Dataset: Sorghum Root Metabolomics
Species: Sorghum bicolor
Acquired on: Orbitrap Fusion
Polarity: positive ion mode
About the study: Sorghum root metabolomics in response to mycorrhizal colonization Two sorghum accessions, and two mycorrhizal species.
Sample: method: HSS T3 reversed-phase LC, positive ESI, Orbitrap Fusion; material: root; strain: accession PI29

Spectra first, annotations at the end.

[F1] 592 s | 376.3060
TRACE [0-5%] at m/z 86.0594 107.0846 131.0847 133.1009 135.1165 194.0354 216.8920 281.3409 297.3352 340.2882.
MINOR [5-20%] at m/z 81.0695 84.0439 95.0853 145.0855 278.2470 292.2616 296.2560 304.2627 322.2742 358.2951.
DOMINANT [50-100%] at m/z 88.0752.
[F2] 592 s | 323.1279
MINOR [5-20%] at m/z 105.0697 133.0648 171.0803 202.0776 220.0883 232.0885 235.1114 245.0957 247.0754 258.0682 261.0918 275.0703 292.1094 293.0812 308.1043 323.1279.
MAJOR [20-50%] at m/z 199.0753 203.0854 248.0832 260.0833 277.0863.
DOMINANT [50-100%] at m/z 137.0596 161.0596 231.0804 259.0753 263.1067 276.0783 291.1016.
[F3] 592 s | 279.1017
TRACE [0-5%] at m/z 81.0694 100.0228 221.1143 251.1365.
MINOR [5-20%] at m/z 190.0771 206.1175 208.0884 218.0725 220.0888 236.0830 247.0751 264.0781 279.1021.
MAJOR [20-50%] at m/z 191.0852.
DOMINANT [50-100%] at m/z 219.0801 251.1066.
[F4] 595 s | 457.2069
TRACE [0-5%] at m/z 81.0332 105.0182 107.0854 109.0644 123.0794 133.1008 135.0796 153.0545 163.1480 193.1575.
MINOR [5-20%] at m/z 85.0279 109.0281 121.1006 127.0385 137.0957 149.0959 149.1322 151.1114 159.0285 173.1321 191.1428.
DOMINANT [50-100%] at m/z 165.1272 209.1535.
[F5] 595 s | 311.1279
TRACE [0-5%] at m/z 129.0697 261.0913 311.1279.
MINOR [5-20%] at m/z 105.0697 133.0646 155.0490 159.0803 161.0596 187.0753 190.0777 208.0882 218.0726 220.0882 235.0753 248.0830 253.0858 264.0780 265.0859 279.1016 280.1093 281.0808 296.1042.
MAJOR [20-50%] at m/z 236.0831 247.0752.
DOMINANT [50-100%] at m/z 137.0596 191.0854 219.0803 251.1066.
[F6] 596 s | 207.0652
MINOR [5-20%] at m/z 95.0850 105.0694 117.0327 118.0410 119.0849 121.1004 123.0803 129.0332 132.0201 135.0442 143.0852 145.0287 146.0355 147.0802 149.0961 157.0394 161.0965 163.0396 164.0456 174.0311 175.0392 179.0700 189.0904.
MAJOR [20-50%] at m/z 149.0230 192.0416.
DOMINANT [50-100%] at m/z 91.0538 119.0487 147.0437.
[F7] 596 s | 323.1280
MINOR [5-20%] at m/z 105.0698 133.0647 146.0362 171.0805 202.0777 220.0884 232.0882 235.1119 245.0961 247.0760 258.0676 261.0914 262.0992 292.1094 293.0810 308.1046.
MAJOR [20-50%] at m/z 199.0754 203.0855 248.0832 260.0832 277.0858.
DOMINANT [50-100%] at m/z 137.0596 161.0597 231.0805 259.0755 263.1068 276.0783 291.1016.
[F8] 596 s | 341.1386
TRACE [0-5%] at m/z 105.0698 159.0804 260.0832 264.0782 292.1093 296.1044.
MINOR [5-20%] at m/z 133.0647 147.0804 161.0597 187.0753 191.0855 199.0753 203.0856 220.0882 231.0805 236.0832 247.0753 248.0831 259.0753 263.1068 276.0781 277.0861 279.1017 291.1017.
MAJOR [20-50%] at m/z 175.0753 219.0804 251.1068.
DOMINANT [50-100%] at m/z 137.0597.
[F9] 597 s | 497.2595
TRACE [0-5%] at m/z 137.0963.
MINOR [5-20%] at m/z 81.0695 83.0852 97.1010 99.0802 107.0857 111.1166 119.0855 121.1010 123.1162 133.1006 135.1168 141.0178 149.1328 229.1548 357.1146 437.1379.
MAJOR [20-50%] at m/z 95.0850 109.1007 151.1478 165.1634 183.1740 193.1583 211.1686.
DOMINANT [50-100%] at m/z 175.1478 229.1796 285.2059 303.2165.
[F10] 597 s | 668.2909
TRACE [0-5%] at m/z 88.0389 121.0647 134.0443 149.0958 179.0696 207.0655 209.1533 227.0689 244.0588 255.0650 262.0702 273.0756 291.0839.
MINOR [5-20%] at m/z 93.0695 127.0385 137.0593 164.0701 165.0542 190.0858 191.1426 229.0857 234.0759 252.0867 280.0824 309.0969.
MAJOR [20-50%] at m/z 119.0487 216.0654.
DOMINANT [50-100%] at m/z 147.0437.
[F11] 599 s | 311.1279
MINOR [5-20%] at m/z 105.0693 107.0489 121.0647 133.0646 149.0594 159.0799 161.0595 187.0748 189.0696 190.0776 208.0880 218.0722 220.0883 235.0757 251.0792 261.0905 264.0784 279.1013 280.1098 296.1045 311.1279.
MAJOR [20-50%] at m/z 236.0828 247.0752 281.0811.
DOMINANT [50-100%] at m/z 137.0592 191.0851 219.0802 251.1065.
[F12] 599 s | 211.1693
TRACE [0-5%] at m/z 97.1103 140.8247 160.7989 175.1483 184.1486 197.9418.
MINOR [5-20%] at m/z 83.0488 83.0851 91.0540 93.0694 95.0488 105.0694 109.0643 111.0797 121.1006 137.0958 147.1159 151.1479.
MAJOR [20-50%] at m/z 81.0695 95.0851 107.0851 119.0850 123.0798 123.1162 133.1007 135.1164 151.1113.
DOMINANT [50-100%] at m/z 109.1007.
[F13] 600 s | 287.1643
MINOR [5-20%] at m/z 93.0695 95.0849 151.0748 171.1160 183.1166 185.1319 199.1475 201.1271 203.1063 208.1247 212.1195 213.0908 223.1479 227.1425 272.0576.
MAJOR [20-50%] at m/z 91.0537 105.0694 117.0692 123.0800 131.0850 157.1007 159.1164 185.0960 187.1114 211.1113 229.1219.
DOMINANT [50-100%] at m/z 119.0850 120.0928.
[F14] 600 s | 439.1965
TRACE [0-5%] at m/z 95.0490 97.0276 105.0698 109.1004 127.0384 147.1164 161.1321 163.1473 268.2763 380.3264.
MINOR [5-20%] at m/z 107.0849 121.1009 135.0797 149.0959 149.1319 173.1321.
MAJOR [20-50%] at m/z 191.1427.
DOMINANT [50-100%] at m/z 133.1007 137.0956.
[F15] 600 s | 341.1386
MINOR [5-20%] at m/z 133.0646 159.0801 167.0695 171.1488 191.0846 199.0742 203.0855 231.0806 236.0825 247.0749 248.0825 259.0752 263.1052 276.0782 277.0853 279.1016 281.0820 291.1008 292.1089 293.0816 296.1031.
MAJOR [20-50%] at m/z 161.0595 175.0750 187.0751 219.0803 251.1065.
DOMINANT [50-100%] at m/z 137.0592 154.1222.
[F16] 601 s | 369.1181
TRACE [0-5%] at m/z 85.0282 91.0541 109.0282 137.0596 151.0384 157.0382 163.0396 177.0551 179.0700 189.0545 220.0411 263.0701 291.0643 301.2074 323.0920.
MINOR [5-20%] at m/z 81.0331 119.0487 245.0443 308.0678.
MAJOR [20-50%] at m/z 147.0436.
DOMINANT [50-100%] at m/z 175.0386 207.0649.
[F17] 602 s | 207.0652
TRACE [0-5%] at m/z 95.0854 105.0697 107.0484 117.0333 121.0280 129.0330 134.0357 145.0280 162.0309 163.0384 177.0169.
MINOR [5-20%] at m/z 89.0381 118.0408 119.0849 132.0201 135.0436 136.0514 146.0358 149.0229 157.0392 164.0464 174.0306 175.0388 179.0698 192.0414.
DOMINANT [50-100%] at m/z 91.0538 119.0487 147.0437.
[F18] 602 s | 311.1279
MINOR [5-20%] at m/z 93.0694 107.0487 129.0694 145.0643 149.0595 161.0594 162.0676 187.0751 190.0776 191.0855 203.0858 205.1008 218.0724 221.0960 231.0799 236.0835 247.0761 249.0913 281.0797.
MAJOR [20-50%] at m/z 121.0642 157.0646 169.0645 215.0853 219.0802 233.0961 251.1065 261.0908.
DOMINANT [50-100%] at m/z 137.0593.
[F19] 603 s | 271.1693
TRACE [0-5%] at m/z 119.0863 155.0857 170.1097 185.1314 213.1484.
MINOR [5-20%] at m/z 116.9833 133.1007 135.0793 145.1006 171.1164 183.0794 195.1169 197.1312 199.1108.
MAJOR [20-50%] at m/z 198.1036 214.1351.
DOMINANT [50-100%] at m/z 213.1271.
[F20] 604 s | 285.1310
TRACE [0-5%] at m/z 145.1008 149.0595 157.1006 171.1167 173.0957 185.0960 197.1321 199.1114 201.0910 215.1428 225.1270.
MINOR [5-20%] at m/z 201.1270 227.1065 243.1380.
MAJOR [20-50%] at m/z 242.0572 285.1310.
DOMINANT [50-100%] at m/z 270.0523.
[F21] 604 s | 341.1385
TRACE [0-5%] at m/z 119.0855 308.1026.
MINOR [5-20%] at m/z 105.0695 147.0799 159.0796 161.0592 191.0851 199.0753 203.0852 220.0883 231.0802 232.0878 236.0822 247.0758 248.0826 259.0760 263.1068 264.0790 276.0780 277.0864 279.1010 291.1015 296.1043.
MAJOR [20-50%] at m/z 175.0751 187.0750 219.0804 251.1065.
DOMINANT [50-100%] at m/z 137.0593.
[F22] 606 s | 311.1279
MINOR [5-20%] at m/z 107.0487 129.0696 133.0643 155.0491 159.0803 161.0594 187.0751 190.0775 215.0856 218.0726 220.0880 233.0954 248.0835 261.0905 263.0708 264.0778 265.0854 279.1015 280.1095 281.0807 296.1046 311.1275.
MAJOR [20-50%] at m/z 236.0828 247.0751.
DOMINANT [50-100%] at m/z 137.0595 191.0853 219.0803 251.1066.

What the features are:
F1 (376.3060): Ion C20H42NO5+, likely [M+H]+ of C20H41NO5; structure open.
Peaks: 81.0695 C6H9+; 84.0439 C4H6NO+; 88.0752 C4H10NO+; 95.0853 C7H11+; 135.1165 C10H15+; 145.0855 C7H13O3+; 278.2470 C18H32NO+; 292.2616 C19H34NO+; 304.2627 C20H34NO+
F2 (323.1279): Composition C20H19O4+; not identified further.
Peaks: 105.0697 C8H9+; 133.0648 C9H9O+; 137.0596 C8H9O2+; 161.0596 C10H9O2+; 171.0803 C12H11O+; 199.0753 C13H11O2+; 203.0854 C16H11+; 231.0804 C17H11O+; 235.1114 C17H15O+; 245.0957 C18H13O+; 247.0754 C17H11O2+; 248.0832 C17H12O2+•; 259.0753 C18H11O2+; 260.0833 C18H12O2+•; 263.1067 C18H15O2+; 275.0703 C18H11O3+; 323.1279 C20H19O4+ precursor
F3 (279.1017): Composition C18H15O3+; not identified further.
Peaks: 190.0771 C15H10+•; 191.0852 C15H11+; 218.0725 C16H10O+•; 219.0801 C16H11O+; 236.0830 C16H12O2+•; 247.0751 C17H11O2+; 251.1066 C17H15O2+; 279.1021 C18H15O3+ precursor
F4 (457.2069): Composition C22H33O10+; not identified further. Likely class: Fatty Acyls.
Peaks: 85.0279 C4H5O2+; 109.0281 C6H5O2+; 121.1006 C9H13+; 127.0385 C6H7O3+; 137.0957 C9H13O+; 149.0959 C10H13O+; 149.1322 C11H17+; 151.1114 C10H15O+; 159.0285 C6H7O5+; 165.1272 C11H17O+; 173.1321 C13H17+; 191.1428 C13H19O+; 209.1535 C13H21O2+
F5 (311.1279): Composition C19H19O4+; not identified further.
Peaks: 105.0697 C8H9+; 133.0646 C9H9O+; 137.0596 C8H9O2+; 155.0490 C11H7O+; 159.0803 C11H11O+; 161.0596 C10H9O2+; 187.0753 C12H11O2+; 191.0854 C15H11+; 218.0726 C16H10O+•; 219.0803 C16H11O+; 235.0753 C16H11O2+; 236.0831 C16H12O2+•; 247.0752 C17H11O2+; 251.1066 C17H15O2+; 253.0858 C16H13O3+; 264.0780 C17H12O3+•; 265.0859 C17H13O3+; 279.1016 C18H15O3+; 281.0808 C17H13O4+; 296.1042 C18H16O4+•; 311.1279 C19H19O4+ precursor
F6 (207.0652): Composition C11H11O4+; not identified further.
Peaks: 91.0538 C7H7+; 105.0694 C8H9+; 117.0327 C8H5O+; 118.0410 C8H6O+•; 119.0487 C8H7O+; 119.0849 C9H11+; 123.0803 C8H11O+; 129.0332 C9H5O+; 135.0442 C8H7O2+; 145.0287 C9H5O2+; 146.0355 C9H6O2+•; 147.0437 C9H7O2+; 149.0230 C8H5O3+; 164.0456 C9H8O3+•; 175.0392 C10H7O3+; 179.0700 C10H11O3+; 192.0416 C10H8O4+•
F7 (323.1280): Composition C20H19O4+; not identified further.
Peaks: 105.0698 C8H9+; 133.0647 C9H9O+; 137.0596 C8H9O2+; 161.0597 C10H9O2+; 171.0805 C12H11O+; 199.0754 C13H11O2+; 203.0855 C16H11+; 220.0884 C16H12O+•; 231.0805 C17H11O+; 232.0882 C17H12O+•; 235.1119 C17H15O+; 245.0961 C18H13O+; 248.0832 C17H12O2+•; 259.0755 C18H11O2+; 260.0832 C18H12O2+•; 277.0858 C18H13O3+; 291.1016 C19H15O3+
F8 (341.1386): Composition C20H21O5+; not identified further.
Possible structures for C20H22O6 [M+H-H2O]+ (probability): Dehydrodiconiferyl alcohol, COc1cc(C2Oc3c(OC)cc(C=CCO)cc3C2CO)ccc1O, p=10%; COc1cc(C2Oc3cc(C=CCO)cc(OC)c3C2CO)ccc1O, p=3%; none of these, p=87%
Peaks: 105.0698 C8H9+; 133.0647 C9H9O+; 137.0597 C8H9O2+; 147.0804 C10H11O+; 159.0804 C11H11O+; 161.0597 C10H9O2+; 175.0753 C11H11O2+; 187.0753 C12H11O2+; 191.0855 C15H11+; 199.0753 C13H11O2+; 203.0856 C16H11+; 219.0804 C16H11O+; 231.0805 C17H11O+; 247.0753 C17H11O2+; 251.1068 C17H15O2+; 259.0753 C18H11O2+
F9 (497.2595): Ion C22H41O12+, likely [M+H]+ of C22H40O12; structure open.
Peaks: 81.0695 C6H9+; 83.0852 C6H11+; 95.0850 C7H11+; 97.1010 C7H13+; 99.0802 C6H11O+; 107.0857 C8H11+; 109.1007 C8H13+; 111.1166 C8H15+; 119.0855 C9H11+; 121.1010 C9H13+; 123.1162 C9H15+; 133.1006 C10H13+; 135.1168 C10H15+; 137.0963 C9H13O+; 141.0178 C6H5O4+; 149.1328 C11H17+; 151.1478 C11H19+; 165.1634 C12H21+; 175.1478 C13H19+; 183.1740 C12H23O+; 193.1583 C13H21O+; 211.1686 C13H23O2+; 229.1796 C13H25O3+; 285.2059 C16H29O4+; 303.2165 C16H31O5+
F10 (668.2909): Composition C32H46NO14+; not identified further.
Peaks: 93.0695 C7H9+; 119.0487 C8H7O+; 121.0647 C8H9O+; 127.0385 C6H7O3+; 134.0443 C4H8NO4+; 137.0593 C8H9O2+; 147.0437 C9H7O2+; 149.0958 C10H13O+; 164.0701 C9H10NO2+; 165.0542 C9H9O3+; 179.0696 C10H11O3+; 190.0858 C11H12NO2+; 191.1426 C13H19O+; 207.0655 C11H11O4+; 209.1533 C13H21O2+; 216.0654 C12H10NO3+; 229.0857 C14H13O3+; 234.0759 C12H12NO4+; 252.0867 C12H14NO5+; 262.0702 C13H12NO5+
F11 (311.1279): Composition C19H19O4+; not identified further.
Peaks: 105.0693 C8H9+; 107.0489 C7H7O+; 121.0647 C8H9O+; 133.0646 C9H9O+; 137.0592 C8H9O2+; 149.0594 C9H9O2+; 159.0799 C11H11O+; 161.0595 C10H9O2+; 187.0748 C12H11O2+; 189.0696 C15H9+; 191.0851 C15H11+; 218.0722 C16H10O+•; 219.0802 C16H11O+; 236.0828 C16H12O2+•; 247.0752 C17H11O2+; 251.1065 C17H15O2+; 261.0905 C18H13O2+; 279.1013 C18H15O3+; 311.1279 C19H19O4+ precursor
F12 (211.1693): Composition C13H23O2+; not identified further.
Peaks: 81.0695 C6H9+; 83.0488 C5H7O+; 83.0851 C6H11+; 91.0540 C7H7+; 93.0694 C7H9+; 95.0488 C6H7O+; 95.0851 C7H11+; 105.0694 C8H9+; 107.0851 C8H11+; 109.0643 C7H9O+; 109.1007 C8H13+; 111.0797 C7H11O+; 121.1006 C9H13+; 123.0798 C8H11O+; 123.1162 C9H15+; 133.1007 C10H13+; 135.1164 C10H15+; 137.0958 C9H13O+; 147.1159 C11H15+; 151.1113 C10H15O+; 151.1479 C11H19+; 175.1483 C13H19+
F13 (287.1643): Composition C18H23O3+; not identified further.
Peaks: 91.0537 C7H7+; 93.0695 C7H9+; 95.0849 C7H11+; 105.0694 C8H9+; 117.0692 C9H9+; 119.0850 C9H11+; 120.0928 C9H12+•; 123.0800 C8H11O+; 131.0850 C10H11+; 151.0748 C9H11O2+; 157.1007 C12H13+; 159.1164 C12H15+; 171.1160 C13H15+; 183.1166 C14H15+; 185.0960 C13H13O+; 185.1319 C14H17+; 187.1114 C13H15O+; 199.1475 C15H19+; 201.1271 C14H17O+; 203.1063 C13H15O2+; 208.1247 C16H16+•; 211.1113 C15H15O+; 212.1195 C15H16O+•; 213.0908 C14H13O2+; 223.1479 C17H19+; 227.1425 C16H19O+; 229.1219 C15H17O2+
F14 (439.1965): Composition C22H31O9+; not identified further.
Peaks: 97.0276 C5H5O2+; 107.0849 C8H11+; 121.1009 C9H13+; 133.1007 C10H13+; 135.0797 C9H11O+; 137.0956 C9H13O+; 149.0959 C10H13O+; 149.1319 C11H17+; 173.1321 C13H17+; 191.1427 C13H19O+
F15 (341.1386): Composition C20H21O5+; not identified further.
Possible structures for C20H22O6 [M+H-H2O]+ (probability): Dehydrodiconiferyl alcohol, COc1cc(C2Oc3c(OC)cc(C=CCO)cc3C2CO)ccc1O, p=9%; COc1cc(C2Oc3cc(C=CCO)cc(OC)c3C2CO)ccc1O, p=3%; none of these, p=88%
Peaks: 133.0646 C9H9O+; 137.0592 C8H9O2+; 159.0801 C11H11O+; 161.0595 C10H9O2+; 167.0695 C9H11O3+; 175.0750 C11H11O2+; 187.0751 C12H11O2+; 191.0846 C15H11+; 199.0742 C13H11O2+; 203.0855 C16H11+; 219.0803 C16H11O+; 231.0806 C17H11O+; 247.0749 C17H11O2+; 248.0825 C17H12O2+•; 251.1065 C17H15O2+; 259.0752 C18H11O2+; 263.1052 C18H15O2+; 277.0853 C18H13O3+; 279.1016 C18H15O3+; 291.1008 C19H15O3+
F16 (369.1181): Composition C17H21O9+; not identified further.
Peaks: 81.0331 C5H5O+; 91.0541 C7H7+; 109.0282 C6H5O2+; 119.0487 C8H7O+; 147.0436 C9H7O2+; 175.0386 C10H7O3+; 207.0649 C11H11O4+
F17 (207.0652): Composition C11H11O4+; not identified further. Likely class: Cinnamic acids and derivatives.
Peaks: 89.0381 C7H5+; 91.0538 C7H7+; 105.0697 C8H9+; 118.0408 C8H6O+•; 119.0487 C8H7O+; 119.0849 C9H11+; 129.0330 C9H5O+; 135.0436 C8H7O2+; 145.0280 C9H5O2+; 147.0437 C9H7O2+; 149.0229 C8H5O3+; 164.0464 C9H8O3+•; 174.0306 C10H6O3+•; 175.0388 C10H7O3+; 179.0698 C10H11O3+; 192.0414 C10H8O4+•
F18 (311.1279): Composition C19H19O4+; not identified further.
Peaks: 93.0694 C7H9+; 107.0487 C7H7O+; 121.0642 C8H9O+; 129.0694 C10H9+; 137.0593 C8H9O2+; 145.0643 C10H9O+; 149.0595 C9H9O2+; 157.0646 C11H9O+; 161.0594 C10H9O2+; 169.0645 C12H9O+; 187.0751 C12H11O2+; 191.0855 C15H11+; 203.0858 C16H11+; 205.1008 C16H13+; 215.0853 C17H11+; 218.0724 C16H10O+•; 219.0802 C16H11O+; 221.0960 C16H13O+; 231.0799 C17H11O+; 233.0961 C17H13O+; 251.1065 C17H15O2+; 261.0908 C18H13O2+; 281.0797 C17H13O4+
F19 (271.1693): Composition C18H23O2+; not identified further.
Peaks: 133.1007 C10H13+; 135.0793 C9H11O+; 145.1006 C11H13+; 155.0857 C12H11+; 171.1164 C13H15+; 183.0794 C13H11O+; 185.1314 C14H17+; 195.1169 C15H15+; 197.1312 C15H17+; 198.1036 C14H14O+•; 199.1108 C14H15O+; 213.1271 C15H17O+; 214.1351 C15H18O+•
F20 (285.1310): No annotation.
F21 (341.1385): Composition C20H21O5+; not identified further.
Peaks: 105.0695 C8H9+; 119.0855 C9H11+; 137.0593 C8H9O2+; 147.0799 C10H11O+; 159.0796 C11H11O+; 161.0592 C10H9O2+; 175.0751 C11H11O2+; 187.0750 C12H11O2+; 191.0851 C15H11+; 199.0753 C13H11O2+; 203.0852 C16H11+; 219.0804 C16H11O+; 231.0802 C17H11O+; 248.0826 C17H12O2+•; 251.1065 C17H15O2+; 263.1068 C18H15O2+; 279.1010 C18H15O3+; 291.1015 C19H15O3+
F22 (311.1279): Composition C19H19O4+; not identified further.
Peaks: 107.0487 C7H7O+; 129.0696 C10H9+; 133.0643 C9H9O+; 137.0595 C8H9O2+; 155.0491 C11H7O+; 159.0803 C11H11O+; 161.0594 C10H9O2+; 187.0751 C12H11O2+; 191.0853 C15H11+; 215.0856 C17H11+; 218.0726 C16H10O+•; 219.0803 C16H11O+; 233.0954 C17H13O+; 236.0828 C16H12O2+•; 247.0751 C17H11O2+; 251.1066 C17H15O2+; 261.0905 C18H13O2+; 264.0778 C17H12O3+•; 265.0854 C17H13O3+; 279.1015 C18H15O3+; 281.0807 C17H13O4+; 311.1275 C19H19O4+ precursor
